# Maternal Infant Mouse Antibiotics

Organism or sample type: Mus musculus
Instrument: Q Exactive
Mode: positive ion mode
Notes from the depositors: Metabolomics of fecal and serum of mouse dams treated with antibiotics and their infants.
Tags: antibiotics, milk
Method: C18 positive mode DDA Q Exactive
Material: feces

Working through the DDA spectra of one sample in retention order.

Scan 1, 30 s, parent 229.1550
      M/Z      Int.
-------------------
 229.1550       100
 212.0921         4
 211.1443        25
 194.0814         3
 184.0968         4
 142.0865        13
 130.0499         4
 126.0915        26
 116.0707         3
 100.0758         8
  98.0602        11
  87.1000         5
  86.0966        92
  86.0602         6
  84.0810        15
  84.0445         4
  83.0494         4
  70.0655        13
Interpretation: C11H21N2O3+; most likely C11H20N2O3 as [M+H]+. No structure assigned. (p = 0.82)

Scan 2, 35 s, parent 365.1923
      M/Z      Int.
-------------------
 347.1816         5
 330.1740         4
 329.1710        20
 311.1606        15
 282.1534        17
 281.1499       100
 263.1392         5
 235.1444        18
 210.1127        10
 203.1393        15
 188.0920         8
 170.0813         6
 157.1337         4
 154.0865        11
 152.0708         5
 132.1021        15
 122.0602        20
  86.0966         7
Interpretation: C15H29N2O8+; most likely C15H28N2O8 as [M+H]+. No structure assigned. (p = 0.95)

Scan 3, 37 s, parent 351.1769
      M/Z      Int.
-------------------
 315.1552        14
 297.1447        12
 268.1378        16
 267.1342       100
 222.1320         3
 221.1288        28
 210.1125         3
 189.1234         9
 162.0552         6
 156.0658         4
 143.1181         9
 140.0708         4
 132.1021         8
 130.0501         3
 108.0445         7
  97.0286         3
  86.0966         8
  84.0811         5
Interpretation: C14H27N2O8+; most likely C14H26N2O8 as [M+H]+. No structure assigned. (p = 0.96)

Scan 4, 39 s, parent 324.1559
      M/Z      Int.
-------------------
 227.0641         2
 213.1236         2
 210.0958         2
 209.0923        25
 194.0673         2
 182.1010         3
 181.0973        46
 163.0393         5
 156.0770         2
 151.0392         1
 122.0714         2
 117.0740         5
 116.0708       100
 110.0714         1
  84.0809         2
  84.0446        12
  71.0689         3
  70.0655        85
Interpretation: C15H22N3O5+; most likely C15H21N3O5 as [M+H]+. No structure assigned. (p = 0.97).
Structure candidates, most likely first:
- O=C1CCC(C(=O)N2CCCC2C(=O)N2CCCC2C(=O)O)N1 as [M+H]+ (in silico): 0.23
- Glu-Pro-Pro, NC(CCC(=O)O)C(=O)N1CCCC1C(=O)N1CCCC1C(=O)O as [M+H-H2O]+: 0.05
- none of these: 0.72

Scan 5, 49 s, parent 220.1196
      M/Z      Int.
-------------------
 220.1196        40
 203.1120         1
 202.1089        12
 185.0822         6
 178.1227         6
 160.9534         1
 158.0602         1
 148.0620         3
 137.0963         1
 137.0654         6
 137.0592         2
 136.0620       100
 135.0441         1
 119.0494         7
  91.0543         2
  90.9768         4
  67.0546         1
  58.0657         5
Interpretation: Ion formula C10H14N5O+; adduct and structure open. Likely class: Imidazopyrimidines. (p = 1.00)

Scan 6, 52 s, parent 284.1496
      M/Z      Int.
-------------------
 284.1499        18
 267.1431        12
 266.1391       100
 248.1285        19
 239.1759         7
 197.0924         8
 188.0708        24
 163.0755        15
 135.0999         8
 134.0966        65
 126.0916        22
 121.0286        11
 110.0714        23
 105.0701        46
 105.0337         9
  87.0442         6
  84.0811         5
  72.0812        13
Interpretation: C14H22NO5+; most likely C14H21NO5 as [M+H]+. No structure assigned. (p = 0.94)

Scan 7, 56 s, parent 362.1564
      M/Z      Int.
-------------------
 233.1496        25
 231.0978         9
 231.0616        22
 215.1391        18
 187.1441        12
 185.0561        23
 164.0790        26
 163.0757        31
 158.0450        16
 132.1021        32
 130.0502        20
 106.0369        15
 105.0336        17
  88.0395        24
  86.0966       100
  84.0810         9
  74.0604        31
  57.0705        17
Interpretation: C14H24N3O8+; most likely C14H23N3O8 as [M+H]+. No structure assigned. (p = 0.95).
Structure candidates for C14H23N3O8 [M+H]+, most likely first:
- Asp-Asp-Ile, CCC(C)C(NC(=O)C(CC(=O)O)NC(=O)C(N)CC(=O)O)C(=O)O: 0.10
- Asp-Asp-Leu, CC(C)CC(NC(=O)C(CC(=O)O)NC(=O)C(N)CC(=O)O)C(=O)O: 0.08
- none of these: 0.82

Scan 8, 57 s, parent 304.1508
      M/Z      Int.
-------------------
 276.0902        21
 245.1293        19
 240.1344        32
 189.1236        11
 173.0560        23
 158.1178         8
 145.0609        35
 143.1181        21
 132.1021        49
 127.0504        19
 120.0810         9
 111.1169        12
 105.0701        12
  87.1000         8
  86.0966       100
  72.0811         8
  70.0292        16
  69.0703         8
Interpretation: C12H22N3O6+; most likely C12H21N3O6 as [M+H]+. No structure assigned. Likely class: Polypeptides. (p = 0.95).
Structure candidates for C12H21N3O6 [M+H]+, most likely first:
- Asp-Gly-Leu, CC(C)CC(NC(=O)CNC(=O)C(N)CC(=O)O)C(=O)O: 0.16
- Asp-Gly-Ile, CCC(C)C(NC(=O)CNC(=O)C(N)CC(=O)O)C(=O)O: 0.09
- none of these: 0.75

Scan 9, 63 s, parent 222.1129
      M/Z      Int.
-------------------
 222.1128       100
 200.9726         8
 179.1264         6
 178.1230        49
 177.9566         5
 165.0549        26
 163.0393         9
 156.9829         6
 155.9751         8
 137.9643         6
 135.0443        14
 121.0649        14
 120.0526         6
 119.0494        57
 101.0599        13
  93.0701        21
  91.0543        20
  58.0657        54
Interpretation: Ion formula C12H16NO3+; adduct and structure open. (p = 1.00)

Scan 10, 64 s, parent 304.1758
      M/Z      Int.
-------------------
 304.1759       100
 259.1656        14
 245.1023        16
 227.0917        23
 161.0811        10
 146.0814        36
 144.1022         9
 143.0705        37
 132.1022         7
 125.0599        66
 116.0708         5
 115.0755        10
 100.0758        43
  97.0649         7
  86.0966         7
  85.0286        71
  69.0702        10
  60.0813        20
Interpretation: [M+H]+ of CAR 7:1;O2, C14H25NO6 (rule-based lipid annotation).

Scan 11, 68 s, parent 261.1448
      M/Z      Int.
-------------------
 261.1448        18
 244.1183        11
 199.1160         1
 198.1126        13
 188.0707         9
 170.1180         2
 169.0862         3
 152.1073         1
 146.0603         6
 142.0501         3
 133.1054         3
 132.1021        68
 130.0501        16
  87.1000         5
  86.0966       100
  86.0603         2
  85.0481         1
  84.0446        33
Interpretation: [M+H]+ of gamma-Glutamylleucine (C11H20N2O5); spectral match. CC(C)CC(N=C(O)CCC(N)C(=O)O)C(=O)O A positional isomer or stereoisomer could give the same spectrum.

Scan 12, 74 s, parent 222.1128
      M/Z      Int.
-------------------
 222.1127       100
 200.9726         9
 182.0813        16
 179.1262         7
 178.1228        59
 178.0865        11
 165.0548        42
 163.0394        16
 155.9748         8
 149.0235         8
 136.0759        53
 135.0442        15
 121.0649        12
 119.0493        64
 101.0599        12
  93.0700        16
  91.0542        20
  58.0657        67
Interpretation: Ion formula C12H16NO3+; adduct and structure open. (p = 1.00).
Structure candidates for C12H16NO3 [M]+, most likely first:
- C[N+](C)(C)CC(=O)c1ccc(C(=O)O)cc1 (in silico): 0.13
- none of these: 0.87

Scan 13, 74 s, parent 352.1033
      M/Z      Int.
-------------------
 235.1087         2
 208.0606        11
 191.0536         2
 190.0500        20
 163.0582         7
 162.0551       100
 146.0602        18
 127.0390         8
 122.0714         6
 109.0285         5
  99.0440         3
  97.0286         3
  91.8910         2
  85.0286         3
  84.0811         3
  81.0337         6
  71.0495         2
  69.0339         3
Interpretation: Ion formula C16H18NO8+; adduct and structure open. Another ion of the same compound would help confirm this. (p = 0.91)

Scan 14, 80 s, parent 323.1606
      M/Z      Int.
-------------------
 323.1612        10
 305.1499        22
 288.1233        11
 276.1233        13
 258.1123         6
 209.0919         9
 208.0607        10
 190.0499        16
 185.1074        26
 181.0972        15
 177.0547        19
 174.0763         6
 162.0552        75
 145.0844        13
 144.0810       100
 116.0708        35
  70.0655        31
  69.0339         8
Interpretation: C16H23N2O5+; most likely C16H22N2O5 as [M+H]+. No structure assigned. (p = 0.98)

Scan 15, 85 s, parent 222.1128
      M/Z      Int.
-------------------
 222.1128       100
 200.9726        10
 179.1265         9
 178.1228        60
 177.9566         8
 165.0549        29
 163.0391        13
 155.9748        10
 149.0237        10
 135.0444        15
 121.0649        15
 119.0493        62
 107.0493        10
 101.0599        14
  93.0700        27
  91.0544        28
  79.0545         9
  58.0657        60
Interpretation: Ion formula C12H16NO3+; adduct and structure open. (p = 1.00)

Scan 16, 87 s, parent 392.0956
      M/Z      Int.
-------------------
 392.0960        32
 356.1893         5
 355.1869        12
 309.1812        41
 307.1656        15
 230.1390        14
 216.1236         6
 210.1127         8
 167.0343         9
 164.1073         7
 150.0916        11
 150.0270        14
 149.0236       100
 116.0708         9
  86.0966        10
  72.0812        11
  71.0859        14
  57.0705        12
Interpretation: C16H19NNaO9+; most likely C16H19NO9 as [M+Na]+. No structure assigned. Another ion of the same compound would help confirm this. (p = 0.91)

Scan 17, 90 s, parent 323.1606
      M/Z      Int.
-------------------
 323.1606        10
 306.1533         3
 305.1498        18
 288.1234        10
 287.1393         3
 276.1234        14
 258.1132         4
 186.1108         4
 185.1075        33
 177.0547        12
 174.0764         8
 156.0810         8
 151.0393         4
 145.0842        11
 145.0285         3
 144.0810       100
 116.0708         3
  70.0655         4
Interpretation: C16H23N2O5+; most likely C16H22N2O5 as [M+H]+. No structure assigned. (p = 0.96).
Structure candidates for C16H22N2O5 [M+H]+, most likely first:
- OCC1OC(O)C(NCCc2c[nH]c3ccccc23)C(O)C1O (in silico): 0.07
- NCCc1cn(C2OC(CO)C(O)C(O)C2O)c2ccccc12: 0.06
- OCC1OC(NCCc2c[nH]c3ccccc23)C(O)C(O)C1O (in silico): 0.03
- none of these: 0.84

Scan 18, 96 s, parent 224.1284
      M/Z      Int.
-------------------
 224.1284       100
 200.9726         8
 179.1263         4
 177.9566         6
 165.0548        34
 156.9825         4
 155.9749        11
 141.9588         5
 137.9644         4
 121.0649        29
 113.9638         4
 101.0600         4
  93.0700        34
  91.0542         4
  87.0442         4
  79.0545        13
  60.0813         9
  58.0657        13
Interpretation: Ion formula C12H18NO3+; adduct and structure open. (p = 1.00)

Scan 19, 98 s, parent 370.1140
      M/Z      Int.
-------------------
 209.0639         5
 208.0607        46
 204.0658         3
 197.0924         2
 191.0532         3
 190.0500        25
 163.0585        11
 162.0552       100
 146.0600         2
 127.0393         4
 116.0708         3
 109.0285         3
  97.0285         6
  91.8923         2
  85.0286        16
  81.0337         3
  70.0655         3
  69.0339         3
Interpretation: C16H20NO9+; most likely C16H19NO9 as [M+H]+. No structure assigned. (p = 0.99).
Structure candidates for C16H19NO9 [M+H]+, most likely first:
- 7-hydroxy-2-oxindole-3-acetic acid beta-glucoside, O=C(O)CC1C(=O)Nc2c(OC3OC(CO)C(O)C(O)C3O)cccc21: 0.15
- none of these: 0.85

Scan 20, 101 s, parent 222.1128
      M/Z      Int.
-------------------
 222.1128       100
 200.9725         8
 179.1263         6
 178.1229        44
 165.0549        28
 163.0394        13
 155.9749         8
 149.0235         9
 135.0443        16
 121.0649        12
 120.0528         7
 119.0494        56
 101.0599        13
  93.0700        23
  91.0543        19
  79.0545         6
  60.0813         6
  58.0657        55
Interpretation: Ion formula C12H16NO3+; adduct and structure open. (p = 1.00)
